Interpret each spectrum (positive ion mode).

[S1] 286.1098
75.045  4 <C3H7O2+> / 85.031  5 / 93.056  53 <C3H9O3+> / 94.058  3 / 95.013  6 <C5H3O2+> / 103.038  3 / 113.023  3 / 131.033  5 <C5H7O4+> / 141.018  100 <C6H5O4+> / 142.019  4 / 159.028  28 <C6H7O5+> / 177.039  8 <C6H9O6+> / 251.074  21 <C9H15O8+ (loss of H2O + NH3)> / 252.078  3
-> Likely formula C9H16O9 ([M+NH4]+, ion C9H20NO9+). RT 22 s.

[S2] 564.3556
87.045  4 <C4H7O2+> / 89.061  53 <C4H9O2+> / 131.069  6 <C6H11O3+> / 133.086  100 <C6H13O3+> / 134.089  8 / 159.081  4 / 175.095  7 <C8H15O4+> / 177.111  61 <C8H17O4+> / 178.113  7 / 203.109  3 / 221.137  20 <C10H21O5+> / 265.162  10 <C12H25O6+> / 283.174  4 / 309.188  8 <C14H29O7+> / 327.201  4 / 353.215  5 / 459.277  3 / 503.302  4 <C22H47O12+ (loss of C2H7NO)> / 547.332  86 <C24H51O13+ (loss of NH3)> / 548.335  25 / 549.338  5 / 564.358  83 <C24H54NO13+ precursor>
-> [M+NH4]+ of C24H50O13. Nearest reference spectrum dodecaethylene glycol, OCCOCCOCCOCCOCCOCCOCCOCCOCCOCCOCCOCCO; the fit is partial, so an isomer is as likely. Class: Organic oxygen compounds > Organooxygen compounds. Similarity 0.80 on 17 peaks. RT 27 s.

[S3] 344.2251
89.061  33 <C4H9O2+ (piece *CCOCCO)> / 133.086  54 <C6H13O3+ (piece *CCOCCOCCO)> / 134.089  5 / 177.111  29 <C8H17O4+ (piece *CCOCCOCCOCCO)> / 178.115  2 / 221.135  5 / 239.147  5 <C10H23O6+ (piece *OCCOCCOCCOCCOCCO)> / 283.173  6 <C12H27O7+ (piece *OCCOCCOCCOCCOCCOCCO)> / 327.200  100 <C14H31O8+ (loss of NH3)> / 328.203  17 / 344.226  6 <C14H34NO8+ precursor>
-> [M+NH4]+ of C14H30O8: heptaethylene glycol, OCCOCCOCCOCCOCCOCCOCCO. Class: Organooxygen compounds. RT 29 s.
Ranked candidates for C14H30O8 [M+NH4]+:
- heptaethylene glycol, OCCOCCOCCOCCOCCOCCOCCO, p=97%
- something else, p=3%

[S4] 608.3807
87.044  6 <C4H7O2+> / 89.061  56 <C4H9O2+> / 90.065  4 / 115.057  12 / 131.069  7 / 133.085  100 <C6H13O3+> / 134.088  6 / 158.086  4 / 159.082  7 / 175.095  7 / 177.111  63 <C8H17O4+> / 178.117  4 / 203.109  8 / 221.136  15 <C10H21O5+> / 265.162  7 <C12H25O6+> / 309.190  7 / 327.203  5 / 547.332  4 / 591.355  56 <C26H55O14+ (loss of NH3)> / 592.361  14 / 593.361  4 / 608.380  60 <C26H58NO14+ precursor>
-> Level 3: C26H54O14 | [M+NH4]+ | HO-PEG13-OH or isomer | OCCOCCOCCOCCOCCOCCOCCOCCOCCOCCOCCOCCOCCO. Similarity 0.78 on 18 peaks. RT 29 s.

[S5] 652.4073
87.046  17 <C4H7O2+> / 89.061  43 <C4H9O2+> / 114.057  5 / 115.055  5 / 131.070  9 <C6H11O3+> / 133.086  100 <C6H13O3+> / 134.089  8 / 159.083  7 / 175.096  10 <C8H15O4+> / 177.112  62 <C8H17O4+> / 178.111  5 / 203.107  3 / 219.120  5 / 221.135  18 / 265.162  8 / 309.189  5 / 371.227  5 / 397.241  4 / 441.265  4 / 635.386  48 <C28H59O15+ (loss of NH3)> / 636.392  15 / 652.409  79 <C28H62NO15+ precursor>
-> [M+NH4]+ of C28H58O15. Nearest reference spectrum HO-PEG14-OH, OCCOCCOCCOCCOCCOCCOCCOCCOCCOCCOCCOCCOCCOCCO; the fit is partial, so an isomer is as likely. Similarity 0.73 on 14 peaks. RT 30 s.

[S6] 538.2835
87.044  2 / 89.061  4 <C4H9O2+> / 115.038  2 / 133.050  6 <C5H9O4+> / 133.084  8 <C6H13O3+> / 147.118  3 / 173.132  3 / 175.146  5 <C13H19+> / 177.110  3 / 185.080  7 <C9H13O4+> / 191.142  13 <C13H19O+> / 192.149  2 / 209.153  36 <C13H21O2+> / 210.157  5 / 211.165  3 / 227.162  100 <C13H23O3+> / 228.166  13 / 295.100  4 / 359.199  2 / 389.216  5 <C19H33O8+> / 390.226  2 / 536.346  3
-> Likely formula C24H40O12 ([M+NH4]+, ion C24H44NO12+). RT 33 s.

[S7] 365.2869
72.083  7 / 133.085  4 / 156.138  50 <C9H18NO+> / 157.139  4 / 169.132  7 <C9H17N2O+> / 183.079  4 / 183.149  100 <C10H19N2O+> / 184.150  13 / 313.180  2
-> Ion formula C20H37N4O2+; adduct and structure open. RT 44 s.

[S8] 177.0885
91.055  6 <C7H7+ (loss of C4H6O2)> / 91.074  2 / 97.099  2 / 110.093  2 / 117.069  67 <C9H9+ (loss of C2H4O2)> / 118.072  3 / 129.073  4 / 131.085  100 <C10H11+ (loss of CH2O2)> / 132.089  19 / 135.079  34 <C9H11O+ (loss of C2H2O)> / 136.088  3 / 159.080  96 <C11H11O+ (loss of H2O)> / 159.111  8 / 160.081  8 / 177.090  35 <C11H13O2+ precursor>
-> Likely formula C11H12O2 ([M+H]+, ion C11H13O2+). RT 60 s.

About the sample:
Source given for the study: eudicotyledons
Acquired on: Maxis II q-TOF
Preparation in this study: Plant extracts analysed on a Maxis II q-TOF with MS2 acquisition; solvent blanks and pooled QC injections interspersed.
Project: Various plant parts
Tags: Euphorbia, LC-MS
